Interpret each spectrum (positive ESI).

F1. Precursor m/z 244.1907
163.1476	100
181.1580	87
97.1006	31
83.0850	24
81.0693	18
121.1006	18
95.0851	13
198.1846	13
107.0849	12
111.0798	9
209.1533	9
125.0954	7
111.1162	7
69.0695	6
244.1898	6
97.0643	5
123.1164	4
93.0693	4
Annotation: The ion is C13H26NO3+. RT = 647 s.
Annotated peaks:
244.1898 C13H26NO3+ (precursor)
209.1533 C13H21O2+ loss of H2O + NH3
198.1846 C12H24NO+ loss of CH2O2
181.1580 C12H21O+ loss of CH5NO2
163.1476 C12H19+ loss of CH7NO3
125.0954 C8H13O+
123.1164 C9H15+
121.1006 C9H13+
111.1162 C8H15+
111.0798 C7H11O+
107.0849 C8H11+
97.1006 C7H13+
97.0643 C6H9O+
95.0851 C7H11+
93.0693 C7H9+
83.0850 C6H11+
81.0693 C6H9+
69.0695 C5H9+

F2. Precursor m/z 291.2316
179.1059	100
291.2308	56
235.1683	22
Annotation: Likely formula C19H30O2 ([M+H]+, ion C19H31O2+). RT = 615 s.
Annotated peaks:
291.2308 C19H31O2+ (precursor)
235.1683 C15H23O2+ loss of C4H8
179.1059 C11H15O2+
Ranked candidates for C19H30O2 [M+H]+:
0.10 1-(3,5-ditert-butyl-4-hydroxyphenyl)pentan-1-one, CCCCC(=O)c1cc(C(C)(C)C)c(O)c(C(C)(C)C)c1
0.90 not listed

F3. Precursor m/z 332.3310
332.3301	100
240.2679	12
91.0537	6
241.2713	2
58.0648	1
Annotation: Benzyl-dimethyl-tetradecylammonium, CCCCCCCCCCCCCC[N+](C)(C)Cc1ccccc1 or a close isomer (C23H42N, [M]+). RT = 554 s.
Annotated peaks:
332.3301 C23H42N+ (precursor)
240.2679 C16H34N+ loss of C7H8
91.0537 C7H7+
58.0648 C3H8N+
Ranked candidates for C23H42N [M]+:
0.97 Benzyl-dimethyl-tetradecylammonium, CCCCCCCCCCCCCC[N+](C)(C)Cc1ccccc1
0.03 not listed

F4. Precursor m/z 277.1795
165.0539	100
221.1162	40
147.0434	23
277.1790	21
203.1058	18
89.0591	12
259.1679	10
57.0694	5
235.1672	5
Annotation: The ion is C17H25O3+. RT = 540 s.
Annotated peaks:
277.1790 C17H25O3+ (precursor)
259.1679 C17H23O2+ loss of H2O
221.1162 C13H17O3+ loss of C4H8
203.1058 C13H15O2+ loss of C4H10O
165.0539 C9H9O3+
147.0434 C9H7O2+
57.0694 C4H9+

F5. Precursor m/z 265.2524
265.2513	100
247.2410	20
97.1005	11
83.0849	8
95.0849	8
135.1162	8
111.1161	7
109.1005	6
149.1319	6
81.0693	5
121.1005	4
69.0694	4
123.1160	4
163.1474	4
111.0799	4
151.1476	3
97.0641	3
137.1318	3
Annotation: The ion is C18H33O+. Class: Fatty Acyls. Possibly formed in the source. RT = 634 s.
Annotated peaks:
265.2513 C18H33O+ (precursor)
247.2410 C18H31+ loss of H2O
163.1474 C12H19+
151.1476 C11H19+
149.1319 C11H17+
137.1318 C10H17+
135.1162 C10H15+
123.1160 C9H15+
121.1005 C9H13+
111.1161 C8H15+
111.0799 C7H11O+
109.1005 C8H13+
97.1005 C7H13+
97.0641 C6H9O+
95.0849 C7H11+
83.0849 C6H11+
81.0693 C6H9+
69.0694 C5H9+

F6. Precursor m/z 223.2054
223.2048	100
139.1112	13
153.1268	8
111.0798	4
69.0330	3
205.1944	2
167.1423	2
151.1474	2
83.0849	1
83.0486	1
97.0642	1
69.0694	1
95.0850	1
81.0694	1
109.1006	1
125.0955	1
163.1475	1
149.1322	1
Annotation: Likely formula C15H26O ([M+H]+, ion C15H27O+). RT = 597 s.
Annotated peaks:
223.2048 C15H27O+ (precursor)
205.1944 C15H25+ loss of H2O
167.1423 C11H19O+ loss of C4H8
163.1475 C12H19+ loss of C3H8O
153.1268 C10H17O+ loss of C5H10
151.1474 C11H19+ loss of C4H8O
149.1322 C11H17+ loss of C4H10O
139.1112 C9H15O+ loss of C6H12
125.0955 C8H13O+ loss of C7H14
111.0798 C7H11O+
109.1006 C8H13+
97.0642 C6H9O+
95.0850 C7H11+
83.0849 C6H11+
83.0486 C5H7O+
81.0694 C6H9+
69.0694 C5H9+
69.0330 C4H5O+

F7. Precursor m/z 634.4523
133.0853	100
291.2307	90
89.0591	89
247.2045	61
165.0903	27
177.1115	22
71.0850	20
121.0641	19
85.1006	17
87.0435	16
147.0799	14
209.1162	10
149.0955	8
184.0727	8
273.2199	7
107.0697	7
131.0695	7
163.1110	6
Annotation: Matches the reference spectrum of Nonoxynol-9. Formula C33H60O10, ion [M+NH4]+, structure CCCCCCCCCc1ccc(OCCOCCOCCOCCOCCOCCOCCOCCOCCO)cc1. Compound class: Benzenoids / Phenol ethers. RT = 593 s.
Annotated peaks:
291.2307 C19H31O2+ (*CCOCCOc1ccc(CCCCCCCCC)cc1)
273.2199 C19H29O+
247.2045 C17H27O+ (*CCOc1ccc(CCCCCCCCC)cc1)
209.1162 C12H17O3+
177.1115 C8H17O4+ (*CCOCCOCCOCCO)
165.0903 C10H13O2+
163.1110 C11H15O+
149.0955 C10H13O+
147.0799 C10H11O+
133.0853 C6H13O3+ (*CCOCCOCCO)
131.0695 C6H11O3+
121.0641 C8H9O+
107.0697 C4H11O3+ (*OCCOCCO)
89.0591 C4H9O2+ (*CCOCCO)
87.0435 C4H7O2+
85.1006 C6H13+ (*CCCCCC)
71.0850 C5H11+ (*CCCCC)

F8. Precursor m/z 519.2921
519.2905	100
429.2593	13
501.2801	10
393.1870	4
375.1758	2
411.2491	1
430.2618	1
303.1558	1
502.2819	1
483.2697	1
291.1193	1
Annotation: Likely formula C27H44O8 ([M+Na]+, ion C27H44NaO8+). RT = 563 s.
Annotated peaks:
519.2905 C27H44NaO8+ (precursor)
501.2801 C27H42NaO7+ loss of H2O
429.2593 C24H38NaO5+ loss of C3H6O3
411.2491 C24H36NaO4+
393.1870 C19H30NaO7+
375.1758 C19H28NaO6+
303.1558 C16H24NaO4+
291.1193 C14H20NaO5+

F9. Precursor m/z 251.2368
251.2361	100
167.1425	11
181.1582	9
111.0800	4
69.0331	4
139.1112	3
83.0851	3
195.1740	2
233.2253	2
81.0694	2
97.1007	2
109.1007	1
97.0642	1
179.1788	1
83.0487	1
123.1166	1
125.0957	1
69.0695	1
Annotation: The ion is C17H31O+. RT = 633 s.
Annotated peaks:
251.2361 C17H31O+ (precursor)
233.2253 C17H29+ loss of H2O
195.1740 C13H23O+ loss of C4H8
181.1582 C12H21O+ loss of C5H10
179.1788 C13H23+ loss of C4H8O
167.1425 C11H19O+ loss of C6H12
139.1112 C9H15O+
125.0957 C8H13O+
123.1166 C9H15+
111.0800 C7H11O+
109.1007 C8H13+
97.1007 C7H13+
97.0642 C6H9O+
83.0851 C6H11+
83.0487 C5H7O+
81.0694 C6H9+
69.0695 C5H9+
69.0331 C4H5O+

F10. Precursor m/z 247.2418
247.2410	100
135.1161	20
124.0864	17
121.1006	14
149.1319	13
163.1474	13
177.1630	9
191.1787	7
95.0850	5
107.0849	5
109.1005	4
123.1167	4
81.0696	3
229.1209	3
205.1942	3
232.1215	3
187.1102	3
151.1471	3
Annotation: The ion is C18H31+. RT = 635 s.
Annotated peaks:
247.2410 C18H31+ (precursor)
205.1942 C15H25+ loss of C3H6
191.1787 C14H23+ loss of C4H8
177.1630 C13H21+ loss of C5H10
163.1474 C12H19+ loss of C6H12
151.1471 C11H19+ loss of C7H12
149.1319 C11H17+ loss of C7H14
135.1161 C10H15+
123.1167 C9H15+
121.1006 C9H13+
109.1005 C8H13+
107.0849 C8H11+
95.0850 C7H11+
81.0696 C6H9+

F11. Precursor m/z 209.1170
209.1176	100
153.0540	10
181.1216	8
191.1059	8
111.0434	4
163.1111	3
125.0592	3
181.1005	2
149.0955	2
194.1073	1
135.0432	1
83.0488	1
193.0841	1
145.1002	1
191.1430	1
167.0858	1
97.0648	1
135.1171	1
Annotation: The ion is C12H17O3+. RT = 546 s.
Annotated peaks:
209.1176 C12H17O3+ (precursor)
193.0841 C11H13O3+ loss of CH4
191.1059 C12H15O2+ loss of H2O
181.1216 C11H17O2+ loss of CO
163.1111 C11H15O+ loss of CH2O2
153.0540 C8H9O3+ loss of C4H8
149.0955 C10H13O+ loss of C2H4O2
145.1002 C11H13+ loss of CH2O2 + H2O
135.1171 C10H15+ loss of C2H2O3
135.0432 C8H7O2+ loss of C4H10O
125.0592 C7H9O2+ loss of C5H8O
111.0434 C6H7O2+ loss of C6H10O
97.0648 C6H9O+
83.0488 C5H7O+

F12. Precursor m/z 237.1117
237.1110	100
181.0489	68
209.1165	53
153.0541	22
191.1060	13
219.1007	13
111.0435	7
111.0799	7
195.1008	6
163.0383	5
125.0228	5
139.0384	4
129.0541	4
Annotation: The ion is C13H17O4+. RT = 542 s.
Annotated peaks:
237.1110 C13H17O4+ (precursor)
219.1007 C13H15O3+ loss of H2O
209.1165 C12H17O3+ loss of CO
195.1008 C11H15O3+ loss of C2H2O
191.1060 C12H15O2+ loss of CH2O2
181.0489 C9H9O4+ loss of C4H8
163.0383 C9H7O3+ loss of C4H10O
153.0541 C8H9O3+ loss of C5H8O
139.0384 C7H7O3+ loss of C6H10O
129.0541 C6H9O3+
125.0228 C6H5O3+
111.0799 C7H11O+
111.0435 C6H7O2+

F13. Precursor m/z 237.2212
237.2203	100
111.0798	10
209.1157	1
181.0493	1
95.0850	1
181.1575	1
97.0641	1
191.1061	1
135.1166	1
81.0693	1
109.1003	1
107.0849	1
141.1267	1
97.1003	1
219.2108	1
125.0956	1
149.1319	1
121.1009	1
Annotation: The ion is C16H29O+. Possibly formed in the source. RT = 631 s.
Annotated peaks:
237.2203 C16H29O+ (precursor)
219.2108 C16H27+ loss of H2O
181.1575 C12H21O+ loss of C4H8
149.1319 C11H17+ loss of C5H12O
141.1267 C9H17O+ loss of C7H12
135.1166 C10H15+
125.0956 C8H13O+
121.1009 C9H13+
111.0798 C7H11O+
109.1003 C8H13+
107.0849 C8H11+
97.1003 C7H13+
97.0641 C6H9O+
95.0850 C7H11+
81.0693 C6H9+

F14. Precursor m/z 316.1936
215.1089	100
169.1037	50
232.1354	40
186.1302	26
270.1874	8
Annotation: Likely formula C16H29NO3S ([M+H]+, ion C16H30NO3S+). RT = 530 s.
Annotated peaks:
270.1874 C15H28NOS+ loss of CH2O2
232.1354 C11H22NO2S+ loss of C5H8O
215.1089 C11H19O2S+
186.1302 C10H20NS+
169.1037 C10H17S+

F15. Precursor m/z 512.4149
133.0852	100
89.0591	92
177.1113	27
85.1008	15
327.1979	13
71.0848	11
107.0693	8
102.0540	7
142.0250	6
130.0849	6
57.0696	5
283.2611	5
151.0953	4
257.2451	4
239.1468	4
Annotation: The ion is C26H58NO8+. Class: Organooxygen compounds. RT = 609 s.
Annotated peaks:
177.1113 C8H17O4+
151.0953 C6H15O4+
133.0852 C6H13O3+
107.0693 C4H11O3+
89.0591 C4H9O2+
85.1008 C6H13+
71.0848 C5H11+
57.0696 C4H9+

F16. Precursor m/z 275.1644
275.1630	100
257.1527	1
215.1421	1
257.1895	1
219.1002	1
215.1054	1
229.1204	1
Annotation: The ion is C17H23O3+. RT = 560 s.
Annotated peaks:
275.1630 C17H23O3+ (precursor)
257.1527 C17H21O2+ loss of H2O
229.1204 C15H17O2+ loss of C2H6O
219.1002 C13H15O3+ loss of C4H8
215.1421 C15H19O+ loss of C2H4O2
215.1054 C14H15O2+ loss of C3H8O

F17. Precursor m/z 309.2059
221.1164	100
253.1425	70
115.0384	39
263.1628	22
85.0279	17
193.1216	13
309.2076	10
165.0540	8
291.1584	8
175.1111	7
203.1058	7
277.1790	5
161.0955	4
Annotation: The ion is C18H29O4+. RT = 561 s.
Annotated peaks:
309.2076 C18H29O4+ (precursor)
277.1790 C17H25O3+ loss of CH4O
263.1628 C16H23O3+ loss of C2H6O
253.1425 C14H21O4+ loss of C4H8
221.1164 C13H17O3+ loss of C5H12O
193.1216 C12H17O2+
175.1111 C12H15O+
165.0540 C9H9O3+
161.0955 C11H13O+
115.0384 C5H7O3+
85.0279 C4H5O2+

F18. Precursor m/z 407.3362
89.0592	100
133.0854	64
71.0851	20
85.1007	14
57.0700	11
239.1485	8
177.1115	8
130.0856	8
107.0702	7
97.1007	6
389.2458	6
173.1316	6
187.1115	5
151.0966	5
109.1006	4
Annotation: C22H46O6, [M+H]+: Laureth-5 or an isomer (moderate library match). CCCCCCCCCCCCOCCOCCOCCOCCOCCO The spectrum does not place double bonds or branches. RT = 610 s.
Annotated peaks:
239.1485 C10H23O6+
151.0966 C6H15O4+
97.1007 C7H13+
85.1007 C6H13+
71.0851 C5H11+
57.0700 C4H9+

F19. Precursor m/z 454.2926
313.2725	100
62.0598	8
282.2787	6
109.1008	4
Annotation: Level 3: LPE 16:0 | C21H44NO7P | [M+H]+. Branching and the place of the chain on the backbone are not determined. RT = 556 s.
Annotated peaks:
313.2725 C19H37O3+
282.2787 C18H36NO+
109.1008 C8H13+
62.0598 C2H8NO+

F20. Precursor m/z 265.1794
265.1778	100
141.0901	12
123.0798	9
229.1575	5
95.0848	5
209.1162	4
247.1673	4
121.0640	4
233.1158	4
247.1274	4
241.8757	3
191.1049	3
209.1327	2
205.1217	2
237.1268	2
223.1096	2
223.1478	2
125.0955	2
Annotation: The ion is C16H25O3+. RT = 538 s.
Annotated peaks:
265.1778 C16H25O3+ (precursor)
247.1673 C16H23O2+ loss of H2O
229.1575 C16H21O+ loss of 2 H2O
209.1162 C12H17O3+ loss of C4H8
205.1217 C13H17O2+ loss of C3H8O
191.1049 C12H15O2+ loss of C4H10O
141.0901 C8H13O2+
125.0955 C8H13O+
123.0798 C8H11O+
121.0640 C8H9O+
95.0848 C7H11+

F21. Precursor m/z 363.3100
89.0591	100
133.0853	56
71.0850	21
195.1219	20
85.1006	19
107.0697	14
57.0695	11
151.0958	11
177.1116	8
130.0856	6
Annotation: [M+H]+ of 3,6,9,12-Tetraoxatetracosan-1-ol (C20H42O5); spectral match. C(CCCC)CCCCCCCOCCOCCOCCOCCO Chain isomers are possible. RT = 610 s.
Annotated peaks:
195.1219 C8H19O5+
151.0958 C6H15O4+
107.0697 C4H11O3+
85.1006 C6H13+
71.0850 C5H11+
57.0695 C4H9+

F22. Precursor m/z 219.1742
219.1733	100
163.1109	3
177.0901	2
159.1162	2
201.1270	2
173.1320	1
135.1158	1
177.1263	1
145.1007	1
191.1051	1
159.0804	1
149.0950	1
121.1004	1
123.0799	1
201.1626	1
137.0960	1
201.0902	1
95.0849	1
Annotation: The ion is C15H23O+. RT = 549 s.
Annotated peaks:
219.1733 C15H23O+ (precursor)
201.1626 C15H21+ loss of H2O
177.1263 C12H17O+ loss of C3H6
173.1320 C13H17+ loss of C2H6O
163.1109 C11H15O+ loss of C4H8
159.1162 C12H15+ loss of C3H8O
149.0950 C10H13O+ loss of C5H10
145.1007 C11H13+ loss of C4H10O
137.0960 C9H13O+ loss of C6H10
135.1158 C10H15+ loss of C5H8O
123.0799 C8H11O+ loss of C7H12
121.1004 C9H13+ loss of C6H10O
95.0849 C7H11+

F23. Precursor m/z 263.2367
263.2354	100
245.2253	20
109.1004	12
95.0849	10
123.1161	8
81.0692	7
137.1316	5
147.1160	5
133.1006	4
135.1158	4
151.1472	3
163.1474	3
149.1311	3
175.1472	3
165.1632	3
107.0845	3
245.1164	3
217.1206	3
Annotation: The ion is C18H31O+. Class: Fatty Acyls. RT = 612 s.
Annotated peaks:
263.2354 C18H31O+ (precursor)
245.2253 C18H29+ loss of H2O
175.1472 C13H19+ loss of C5H12O
165.1632 C12H21+ loss of C6H10O
163.1474 C12H19+
151.1472 C11H19+
149.1311 C11H17+
147.1160 C11H15+
137.1316 C10H17+
135.1158 C10H15+
133.1006 C10H13+
123.1161 C9H15+
109.1004 C8H13+
107.0845 C8H11+
95.0849 C7H11+
81.0692 C6H9+

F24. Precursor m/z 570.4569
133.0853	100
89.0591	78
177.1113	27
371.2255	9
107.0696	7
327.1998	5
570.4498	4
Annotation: Likely formula C29H60O9 ([M+NH4]+, ion C29H64NO9+). Class: Organooxygen compounds. RT = 620 s.
Annotated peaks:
570.4498 C29H64NO9+ (precursor)
371.2255 C16H35O9+
327.1998 C14H31O8+
177.1113 C8H17O4+
133.0853 C6H13O3+
107.0696 C4H11O3+
89.0591 C4H9O2+
Ranked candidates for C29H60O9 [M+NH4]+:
0.26 CCCCCCCCCCCC(C)OCCOCCOCCOCCOCCOCCOCCOCCO
0.14 CCCCCCCCCCCCCOCCOCCOCCOCCOCCOCCOCCOCCO
0.04 CCCCCCCCCCC(CC)OCCOCCOCCOCCOCCOCCOCCOCCO (in silico)
0.03 CCCCCCC(CCCCCC)OCCOCCOCCOCCOCCOCCOCCOCCO (in silico)
0.53 not listed

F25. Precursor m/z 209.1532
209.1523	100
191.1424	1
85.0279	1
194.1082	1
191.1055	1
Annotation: The ion is C13H21O2+. RT = 533 s.
Annotated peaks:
209.1523 C13H21O2+ (precursor)
191.1424 C13H19O+ loss of H2O
85.0279 C4H5O2+

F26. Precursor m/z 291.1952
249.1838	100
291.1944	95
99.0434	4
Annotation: The ion is C18H27O3+. RT = 549 s.
Annotated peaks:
291.1944 C18H27O3+ (precursor)
249.1838 C16H25O2+ loss of C2H2O
99.0434 C5H7O2+

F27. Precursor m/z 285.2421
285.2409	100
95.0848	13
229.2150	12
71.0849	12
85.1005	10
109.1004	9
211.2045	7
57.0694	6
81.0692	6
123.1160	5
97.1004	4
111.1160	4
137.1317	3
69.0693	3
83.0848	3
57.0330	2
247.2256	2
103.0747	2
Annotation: The ion is C17H33O3+. RT = 539 s.
Annotated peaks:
285.2409 C17H33O3+ (precursor)
247.2256 C14H31O3+ loss of C3H2
229.2150 C14H29O2+ loss of C3H4O
211.2045 C14H27O+ loss of C3H6O2
137.1317 C10H17+
123.1160 C9H15+
111.1160 C8H15+
109.1004 C8H13+
103.0747 C5H11O2+
97.1004 C7H13+
95.0848 C7H11+
85.1005 C6H13+
83.0848 C6H11+
81.0692 C6H9+
71.0849 C5H11+
69.0693 C5H9+
57.0694 C4H9+
57.0330 C3H5O+

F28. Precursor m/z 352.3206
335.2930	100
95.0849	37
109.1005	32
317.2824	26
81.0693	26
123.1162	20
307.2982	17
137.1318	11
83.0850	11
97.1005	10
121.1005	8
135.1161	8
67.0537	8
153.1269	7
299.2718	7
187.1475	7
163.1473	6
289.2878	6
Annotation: The ion is C22H42NO2+. RT = 619 s.
Annotated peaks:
335.2930 C22H39O2+ loss of NH3
317.2824 C22H37O+ loss of H2O + NH3
307.2982 C21H39O+ loss of CH3NO
299.2718 C22H35+ loss of 2 H2O + NH3
289.2878 C21H37+ loss of CH5NO2
187.1475 C14H19+
163.1473 C12H19+
153.1269 C10H17O+
137.1318 C10H17+
135.1161 C10H15+
123.1162 C9H15+
121.1005 C9H13+
109.1005 C8H13+
97.1005 C7H13+
95.0849 C7H11+
83.0850 C6H11+
81.0693 C6H9+
67.0537 C5H7+

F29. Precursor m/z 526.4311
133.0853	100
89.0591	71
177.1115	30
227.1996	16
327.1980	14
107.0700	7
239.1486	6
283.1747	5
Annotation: Likely formula C27H56O8 ([M+NH4]+, ion C27H60NO8+). Class: Organooxygen compounds. RT = 627 s.
Annotated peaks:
283.1747 C12H27O7+
239.1486 C10H23O6+
227.1996 C14H27O2+
107.0700 C4H11O3+
Ranked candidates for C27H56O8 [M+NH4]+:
0.19 CCCCCCCCCCCCCOCCOCCOCCOCCOCCOCCOCCO
0.10 CCCCCCCCCCCC(C)OCCOCCOCCOCCOCCOCCOCCO (in silico)
0.71 not listed

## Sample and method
Source given for the study: environmental samples
MS platform: LTQ Orbitrap Elite
Extract: PPL solid-phase extraction
Setting: pier ocean water
Latitude and longitude as deposited: 32.58 N, 117.14 W
Method: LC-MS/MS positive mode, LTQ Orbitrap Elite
Material: seawater or river water
Site: Imperial Beach
Dataset: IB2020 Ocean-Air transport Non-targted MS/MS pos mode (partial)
